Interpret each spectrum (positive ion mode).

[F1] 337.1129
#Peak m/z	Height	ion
85.029	999	C4H5O2+
86.032	47
97.029	389	C5H5O2+
115.039	118	C5H7O3+
127.039	262	C6H7O3+
175.060	239	C7H11O5+
Assignment: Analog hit: Turanose | OCC1OC(OC2C(O)C(O)COC2(O)CO)C(O)C(O)C1O | [M+H-H2O]+ | delta +12.0000 | +C. (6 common, 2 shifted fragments) Ion formula C13H21O10+. The formula is firmer than the structure. RT = 4.3 min

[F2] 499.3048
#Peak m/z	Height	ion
81.070	484	C6H9+
93.070	260	C7H9+
95.086	999	C7H11+
105.070	285	C8H9+
107.086	637	C8H11+
109.101	483	C8H13+
119.086	612	C9H11+
121.101	949	C9H13+
133.101	593	C10H13+
135.117	393	C10H15+
145.101	627	C11H13+
147.117	608	C11H15+
149.096	289
149.133	309	C11H17+
159.117	855	C12H15+
161.133	576	C12H17+
163.149	304	C12H19+
171.117	307	C13H15+
173.132	792	C13H17+
175.148	716	C13H19+
185.133	272	C14H17+
187.148	911	C14H19+
189.164	412	C14H21+
191.143	574
199.149	318	C15H19+
201.127	262
201.164	315	C15H21+
203.144	261
203.180	352
215.143	352	C15H19O+
217.158	299
219.138	357	C14H19O2+
233.153	308
435.292	275	C29H39O3+ (loss of CH2O2 + H2O)
453.303	323
481.295	299	C30H41O5+ (loss of H2O)
Assignment: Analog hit: ilexgeninA | CC1CCC2(C(=O)O)CCC3(C)C(=CCC4C5(C)CCC(O)C(C)(C(=O)O)C5CCC43C)C2C1(C)O | [M+H]+ | delta -4.0313 | -H4. (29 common, 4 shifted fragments) Ion C30H43O6+, neutral C30H42O6. The formula is firmer than the structure. RT = 4.4 min

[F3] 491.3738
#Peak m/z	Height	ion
81.070	481	C6H9+
93.070	330	C7H9+
95.086	914	C7H11+
97.065	340	C6H9O+
105.070	441	C8H9+
107.086	598	C8H11+
109.101	571	C8H13+
119.086	672	C9H11+
121.101	724	C9H13+
123.117	266	C9H15+
133.101	640	C10H13+
135.117	427	C10H15+
145.101	698	C11H13+
147.117	621	C11H15+
149.132	490	C11H17+
159.117	838	C12H15+
161.133	999	C12H17+
163.148	317	C12H19+
171.117	308	C13H15+
173.133	703	C13H17+
175.148	868	C13H19+
177.164	358	C13H21+
187.148	605	C14H19+
189.164	696	C14H21+
199.148	401	C15H19+
201.164	556	C15H21+
205.159	310	C14H21O+
207.174	462	C14H23O+
213.164	331	C16H21+
217.159	270	C15H21O+
231.174	421	C16H23O+
379.301	328	C27H39O+
397.310	586	C27H41O2+ (loss of C3H10O3)
437.344	347	C30H45O2+ (loss of 3 H2O)
455.354	268	C30H47O3+ (loss of 2 H2O)
473.364	537	C30H49O4+ (loss of H2O)
Assignment: The ion is C30H51O5+. Class: Prenol lipids. RT = 4.4 min

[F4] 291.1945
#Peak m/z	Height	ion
69.070	62	C5H9+
81.070	79	C6H9+
95.086	186	C7H11+
107.086	248	C8H11+
119.085	111	C9H11+
121.101	131	C9H13+
133.101	117	C10H13+
135.117	59	C10H15+
145.101	61	C11H13+
147.117	65	C11H15+
149.132	67	C11H17+
157.101	78	C12H13+
159.116	62	C12H15+
161.133	174	C12H17+
171.117	136	C13H15+
185.133	92	C14H17+
213.166	51
227.180	622	C17H23+ (loss of CH2O2 + H2O)
228.184	155
242.248	84
245.190	207	C17H25O+ (loss of CH2O2)
255.175	139	C18H23O+ (loss of 2 H2O)
273.185	999	C18H25O2+ (loss of H2O)
274.188	185
291.195	849	C18H27O3+ precursor
Assignment: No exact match. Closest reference: 12,15-dihydroxy-7-methyl-8-oxabicyclo[11.3.0]hexadeca-2,10-dien-9-one, CC1CCCC=CC2CC(O)CC2C(O)C=CC(=O)O1 ([M+H-H2O]+ 263.1642), shifted by +28.0313 (+C2H4). (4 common, 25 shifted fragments) Ion formula C18H27O3+. Treat the relationship as a lead only. RT = 4.4 min

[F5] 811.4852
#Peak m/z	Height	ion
69.034	204	C4H5O+
73.029	79	C3H5O2+
81.034	90	C5H5O+
81.070	62	C6H9+
85.029	465	C4H5O2+
95.086	208	C7H11+
97.029	781	C5H5O2+
99.044	165	C5H7O2+
107.086	88	C8H11+
109.029	277	C6H5O2+
109.101	115	C8H13+
115.039	76	C5H7O3+
121.101	90	C9H13+
123.117	63	C9H15+
127.039	598	C6H7O3+
133.101	94	C10H13+
135.117	126	C10H15+
145.050	999	C6H9O4+
147.117	77	C11H15+
149.133	112	C11H17+
159.117	79	C12H15+
161.133	89	C12H17+
163.148	62	C12H19+
175.148	103	C13H19+
177.164	86	C13H21+
187.060	145	C8H11O5+
189.164	116	C14H21+
201.164	103	C15H21+
203.180	94	C15H23+
205.071	649	C8H13O6+
207.175	72	C14H23O+
215.180	74	C16H23+
219.175	82	C15H23O+
421.347	114	C30H45O+
439.357	173	C30H47O2+
457.368	147	C30H49O3+
Assignment: C43H71O14+; most likely C43H70O14 as [M+H]+. No structure assigned. Class: Prenol lipids. RT = 4.4 min

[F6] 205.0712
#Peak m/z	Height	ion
61.029	138	C2H5O2+
69.034	196	C4H5O+
81.034	72	C5H5O+
85.029	999	C4H5O2+
86.032	46
97.029	157	C5H5O2+
99.044	80	C5H7O2+
109.029	371	C6H5O2+ (loss of C2H8O4)
127.039	354	C6H7O3+ (loss of C2H6O3)
145.050	87	C6H9O4+ (loss of C2H4O2)
Assignment: The ion is C8H13O6+. RT = 4.4 min

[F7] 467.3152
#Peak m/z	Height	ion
81.070	473	C6H9+
93.070	360	C7H9+
95.086	927	C7H11+
105.070	365	C8H9+
107.086	671	C8H11+
109.101	511	C8H13+
119.086	684	C9H11+
121.101	612	C9H13+
131.086	267	C10H11+
133.101	555	C10H13+
135.117	320	C10H15+
145.101	735	C11H13+
147.117	587	C11H15+
157.102	302	C12H13+
159.117	790	C12H15+
161.132	569	C12H17+
163.148	296	C12H19+
171.117	482	C13H15+
173.133	968	C13H17+
175.148	868	C13H19+
185.133	473	C14H17+
187.148	999	C14H19+
189.164	425	C14H21+
199.148	482	C15H19+
201.164	848	C15H21+
203.143	218
203.179	246	C15H23+
213.164	245	C16H21+
219.138	242
221.154	604
233.154	312
247.169	335	C16H23O2+
421.310	761	C29H41O2+ (loss of CH2O2)
422.313	287
449.305	435	C30H41O3+ (loss of H2O)
467.316	575	C30H43O4+ precursor
Assignment: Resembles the [M+H-H2O]+ spectrum of Asiatic Acid (CC1CCC2(C(=O)O)CCC3(C)C(=CCC4C5(C)CC(O)C(O)C(C)(CO)C5CCC43C)C2C1C, m/z 471.3469); the precursor differs by -H4. 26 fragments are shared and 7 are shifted. Ion formula C30H43O4+. The link is tentative. RT = 4.4 min

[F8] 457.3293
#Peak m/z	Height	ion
69.070	150	C5H9+
81.070	397	C6H9+
93.070	237	C7H9+
95.086	999	C7H11+
105.070	239	C8H9+
107.086	479	C8H11+
109.101	575	C8H13+
111.081	256	C7H11O+
119.086	410	C9H11+
121.101	471	C9H13+
123.117	247	C9H15+
133.101	418	C10H13+
135.117	483	C10H15+
145.101	318	C11H13+
147.117	378	C11H15+
149.096	190	C10H13O+
149.133	437	C11H17+
159.117	349	C12H15+
161.133	465	C12H17+
163.148	397	C12H19+
173.133	467	C13H17+
175.148	450	C13H19+
177.164	346	C13H21+
185.133	154	C14H17+
187.148	430	C14H19+
189.164	493	C14H21+
191.143	143	C13H19O+
192.011	141
199.148	169	C15H19+
201.164	463	C15H21+
203.180	363	C15H23+
205.159	162	C14H21O+
215.180	151	C16H23+
219.175	203	C15H23O+
245.190	140	C17H25O+
393.316	206	C28H41O+ (loss of CH2O2 + H2O)
Assignment: The ion is C29H45O4+. RT = 4.4 min

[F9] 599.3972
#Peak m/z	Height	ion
67.055	122	C5H7+
81.070	372	C6H9+
93.070	398	C7H9+
95.086	924	C7H11+
105.070	145	C8H9+
107.086	702	C8H11+
109.101	999	C8H13+
119.086	461	C9H11+
121.101	619	C9H13+
123.117	463	C9H15+
131.085	133	C10H11+
133.101	606	C10H13+
135.117	586	C10H15+
145.101	297	C11H13+
147.117	317	C11H15+
149.133	613	C11H17+
159.117	539	C12H15+
161.133	582	C12H17+
163.148	425	C12H19+
173.133	142	C13H17+
175.148	586	C13H19+
177.164	370	C13H21+
187.148	337	C14H19+
189.164	583	C14H21+
191.179	145	C14H23+
201.164	451	C15H21+
203.180	758	C15H23+
215.180	319	C16H23+
217.196	283	C16H25+
219.175	105	C15H23O+
227.180	121	C17H23+
229.195	459	C17H25+
247.206	288	C17H27O+
255.210	104	C19H27+
405.351	158	C30H45+
423.363	304	C30H47O+
Assignment: The ion is C36H55O7+. RT = 4.4 min

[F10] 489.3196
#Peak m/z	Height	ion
81.070	333
93.070	237	C7H9+
95.086	743	C7H11+
107.086	790	C8H11+
109.101	595
119.086	589	C9H11+
121.101	664	C9H13+
133.101	454	C10H13+
135.117	291	C10H15+
145.101	447	C11H13+
147.117	564	C11H15+
149.133	348	C11H17+
153.091	227
159.117	555	C12H15+
161.133	672	C12H17+
163.148	564	C12H19+
171.117	298	C13H15+
173.133	880	C13H17+
175.148	999	C13H19+
185.133	505	C14H17+
187.148	959	C14H19+
189.164	651	C14H21+
199.148	348	C15H19+
201.164	326	C15H21+
203.143	330	C14H19O+
205.159	282	C14H21O+
217.159	271	C15H21O+
221.154	507
233.154	810
245.153	277
407.295	692	C28H39O2+ (loss of CH6O4)
408.298	230
425.305	712	C28H41O3+ (loss of CH2O2 + H2O)
435.288	349	C29H39O3+ (loss of 3 H2O)
453.299	510	C29H41O4+ (loss of 2 H2O)
471.309	277	C29H43O5+ (loss of H2O)
Assignment: Level 3: related to the [M+H]+ ion of a known compound, CC1CCC2(C(=O)O)CCC3(C)C(=CCC4C5(C)C(O)C(O)C(O)C(C)(C)C5CCC43C)C2C1(C)O, with -CH4 (-16.0313 Da). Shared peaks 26, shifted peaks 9. Likely C29H44O6, observed as [M+H]+. The scaffold is a hypothesis. RT = 4.5 min

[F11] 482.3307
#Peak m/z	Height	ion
75.027	999	C3H7S+
81.070	111	C6H9+
92.053	297	C3H10NS+
93.070	58	C7H9+
95.086	150	C7H11+
107.086	100	C8H11+
109.101	123	C8H13+
119.085	66	C9H11+
121.101	67	C9H13+
123.117	58	C9H15+
131.086	47	C10H11+
133.101	88	C10H13+
135.117	78	C10H15+
145.101	61	C11H13+
147.117	80	C11H15+
149.133	66	C11H17+
157.101	55	C12H13+
159.117	97	C12H15+
161.133	67	C12H17+
174.095	156	C8H16NOS+
175.148	51	C13H19+
185.132	67	C14H17+
187.148	60	C14H19+
199.149	72	C15H19+
201.164	74	C15H21+
209.133	141	C16H17+
213.164	127	C16H21+
227.144	98	C16H19O+
227.179	84	C17H23+
241.195	60	C18H25+
319.242	191	C24H31+
337.253	340	C24H33O+
338.256	79
428.299	738	C27H42NOS+ (loss of 3 H2O)
429.302	263
446.309	131	C27H44NO2S+ (loss of 2 H2O)
Assignment: C27H48NO4S+; most likely C27H47NO4S as [M+H]+. No structure assigned. Class: Steroids and steroid derivatives. RT = 4.5 min.
Chance of each structure for C27H47NO4S [M+H]+: CSCCNC(=O)CCC(C)C1CCC2C3C(O)CC4CC(O)CCC4(C)C3CC(O)C12C 45%; CSCCNC(=O)CCC(C)C1CCC2C3C(O)C(O)C4CC(O)CCC4(C)C3CCC12C 14%; CSCCNC(=O)CCC(C)C1C(O)CC2C3C(O)CC4CC(O)CCC4(C)C3CCC21C (in silico) 3%; other 38%

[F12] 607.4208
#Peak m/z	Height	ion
73.029	202	C3H5O2+
81.070	260	C6H9+
93.070	221	C7H9+
95.086	831	C7H11+
105.070	258	C8H9+
107.086	413	C8H11+
109.101	588	C8H13+
119.086	402	C9H11+
121.101	531	C9H13+
123.117	216	C9H15+
133.101	538	C10H13+
135.117	382	C10H15+
145.101	451	C11H13+
147.117	434	C11H15+
149.133	639	C11H17+
159.117	430	C12H15+
161.133	568	C12H17+
163.148	246	C12H19+
173.133	338	C13H17+
175.148	557	C13H19+
177.164	587	C13H21+
187.148	440	C14H19+
189.164	806	C14H21+
201.164	603	C15H21+
203.180	384	C15H23+
205.159	330	C14H21O+
207.175	658	C14H23O+
215.180	460	C16H23+
219.175	341	C15H23O+
233.190	223	C16H25O+
381.315	201	C27H41O+
421.347	675
422.350	236
439.357	999	C30H47O2+
440.360	301
457.367	256	C30H49O3+
Assignment: C35H59O8+; most likely C35H58O8 as [M+H]+. No structure assigned. Class: Prenol lipids. RT = 4.5 min.
Chance of each structure for C35H58O8 [M+H]+: CC1(C)CC2C3=CCC4C5(C)CCC(O)C(C)(CO)C5CCC4(C)C3(C)CCC2(C)C(OC2OCC(O)C(O)C2O)C1O 13%; CC1(C)CC2C3=CCC4C5(C)CCC(O)C(C)(CO)C5CCC4(C)C3(C)CCC2(C)C(O)C1OC1OCC(O)C(O)C1O 5%; other 82%

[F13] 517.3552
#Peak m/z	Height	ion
67.055	37	C5H7+
79.054	33	C6H7+
81.070	103	C6H9+
83.086	46	C6H11+
93.070	45	C7H9+
95.086	214	C7H11+
97.065	28	C6H9O+
105.070	34	C8H9+
107.086	147	C8H11+
109.065	26	C7H9O+
109.102	56	C8H13+
119.086	56	C9H11+
121.101	126	C9H13+
123.116	30	C9H15+
125.096	30	C8H13O+
133.101	145	C10H13+
135.117	57	C10H15+
145.102	44	C11H13+
147.117	38	C11H15+
149.133	46	C11H17+
159.117	54	C12H15+
161.132	91	C12H17+
171.117	34	C13H15+
173.132	36	C13H17+
175.148	48	C13H19+
177.127	30	C12H17O+
185.132	36	C14H17+
187.148	52	C14H19+
189.164	31	C14H21+
191.142	37	C13H19O+
197.081	543	C10H13O4+
201.164	46	C15H21+
219.174	46	C15H23O+
421.349	36	C30H45O+ (loss of CH4O5)
439.359	30	C30H47O2+ (loss of CH2O4)
517.350	999	C31H49O6+ precursor
Assignment: Tentative composition C31H49O6+. RT = 4.5 min

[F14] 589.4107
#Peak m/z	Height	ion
73.029	300	C3H5O2+
81.070	459	C6H9+
93.070	289	C7H9+
95.049	220	C6H7O+
95.086	999	C7H11+
105.070	291	C8H9+
107.086	525	C8H11+
109.101	572	C8H13+
111.080	331	C7H11O+
119.086	421	C9H11+
121.101	538	C9H13+
123.117	313	C9H15+
133.101	493	C10H13+
135.117	480	C10H15+
145.101	349	C11H13+
147.117	457	C11H15+
149.133	531	C11H17+
159.117	423	C12H15+
161.133	554	C12H17+
163.148	467	C12H19+
173.133	240	C13H17+
175.149	525	C13H19+
177.164	298	C13H21+
187.148	423	C14H19+
189.164	527	C14H21+
199.148	202	C15H19+
201.164	603	C15H21+
203.179	274	C15H23+
215.179	300	C16H23+
219.174	203	C15H23O+
261.185	195	C17H25O2+
421.347	522	C30H45O+
422.350	208
423.327	424	C29H43O2+
439.358	406	C30H47O2+
441.337	408	C29H45O3+
Assignment: The ion is C35H57O7+. Class: Prenol lipids. RT = 4.5 min

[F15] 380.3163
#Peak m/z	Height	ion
59.073	38
60.081	37	C3H10N+
67.055	51	C5H7+
69.070	47	C5H9+
70.065	60	C4H8N+
72.081	85	C4H10N+
79.054	43	C6H7+
81.070	91	C6H9+
83.086	30	C6H11+
91.055	27	C7H7+
93.070	61	C7H9+
95.086	73	C7H11+
102.091	299	C5H12NO+
104.107	258	C5H14NO+
105.070	32	C8H9+
107.086	45	C8H11+
109.101	60	C8H13+
119.086	45	C9H11+
121.101	40	C9H13+
133.101	46	C10H13+
135.117	19	C10H15+
147.117	36	C11H15+
149.133	46	C11H17+
157.101	35	C12H13+
161.132	19	C12H17+
171.080	19	C12H11O+
185.096	44	C13H13O+
227.180	30
255.174	99
256.178	37
267.207	19
326.248	18
343.275	18
361.284	54
363.301	28
380.317	999	C23H42NO3+ precursor
Assignment: The ion is C23H42NO3+. RT = 4.5 min

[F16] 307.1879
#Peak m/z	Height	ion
67.055	63	C5H7+
73.065	75	C4H9O+
81.070	58	C6H9+
95.086	79	C7H11+
109.101	72	C8H13+
111.080	61	C7H11O+
133.101	60	C10H13+
149.096	267	C10H13O+
150.068	88
150.100	262
151.076	999	C9H11O2+
152.079	98
163.076	127	C10H11O2+
191.107	179	C12H15O2+
289.179	77	C18H25O3+ (loss of H2O)
307.188	270	C18H27O4+ precursor
Assignment: C18H27O4+; most likely C18H26O4 as [M+H]+. No structure assigned. RT = 4.6 min.
Chance of each structure for C18H26O4 [M+H]+: 5'-Carboxy-gamma-chromanol, Cc1c(O)cc2c(c1C)OC(C)(CCCC(C)C(=O)O)CC2 48%; other 52%

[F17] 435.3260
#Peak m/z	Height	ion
69.070	96	C5H9+
81.070	313	C6H9+
91.054	72	C7H7+
93.070	248	C7H9+
95.086	418	C7H11+
105.070	229	C8H9+
107.086	315	C8H11+
109.102	369	C8H13+
119.086	245	C9H11+
121.101	254	C9H13+
133.101	355	C10H13+
135.117	80	C10H15+
137.046	102
145.101	260	C11H13+
147.117	225	C11H15+
149.024	95
149.133	95	C11H17+
157.101	90	C12H13+
159.117	297	C12H15+
161.133	263	C12H17+
163.149	78	C12H19+
173.133	261	C13H17+
175.149	216	C13H19+
185.133	98	C14H17+
187.148	552	C14H19+
189.164	999	C14H21+
190.167	92
199.148	361	C15H19+
201.164	703	C15H21+
203.179	105	C15H23+
213.164	206	C16H21+
215.181	112	C16H23+
229.195	84	C17H25+
233.153	91	C15H21O2+
247.169	73	C16H23O2+
435.327	683	C30H43O2+ precursor
Assignment: The ion is C30H43O2+. RT = 4.6 min

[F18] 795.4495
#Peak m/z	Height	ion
81.070	147	C6H9+
85.029	410	C4H5O2+
91.039	223	C3H7O3+
95.086	367	C7H11+
97.028	205	C5H5O2+
107.085	191	C8H11+
109.102	333	C8H13+
119.086	111	C9H11+
121.101	189	C9H13+
127.039	248	C6H7O3+
133.101	165	C10H13+
135.117	251	C10H15+
139.112	142
141.018	999	C6H5O4+
145.050	175	C6H9O4+
147.117	146	C11H15+
149.133	213	C11H17+
159.029	206	C6H7O5+
159.117	161
161.133	225	C12H17+
163.060	239	C6H11O5+
175.149	214	C13H19+
177.164	175	C13H21+
187.148	180
189.165	158	C14H21+
201.165	243	C15H21+
203.179	156	C15H23+
205.158	157
215.180	242	C16H23+
219.175	227
245.190	331
381.316	77
421.347	456
422.351	177
439.358	731	C30H47O2+
440.359	164
Assignment: [M+H]+ of C42H66O14. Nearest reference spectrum Olean-12-en-28-oic acid, 3-[(3-O-beta-D-glucopyranosyl-beta-D-glucopyranuronosyl)oxy]-, (3beta)-, CC1(C)CCC2(C(=O)O)CCC3(C)C(=CCC4C5(C)CCC(OC6OC(C(=O)O)C(O)C(OC7OC(CO)C(O)C(O)C7O)C6O)C(C)(C)C5CCC43C)C2C1; the fit is partial, so an isomer is as likely. Could also be Wedelin (CC1(C)CCC2(C(=O)OC3OC(CO)C(O)C(O)C3O)CCC3(C)C(=CCC4C5(C)CCC(OC6OC(C(=O)O)C(O)C(O)C6O)C(C)(C)C5CCC43C)C2C1). RT = 4.7 min

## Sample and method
Organism: Mus musculus
Instrument: Q Exactive
Preparation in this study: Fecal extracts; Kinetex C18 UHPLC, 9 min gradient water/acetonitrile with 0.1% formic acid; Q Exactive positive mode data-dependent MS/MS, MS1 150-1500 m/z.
Method: C18 UHPLC, Q Exactive, positive mode
Strain: C57BL/6N
Material: feces
Study: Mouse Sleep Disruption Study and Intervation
Keywords: Sleep Disruption
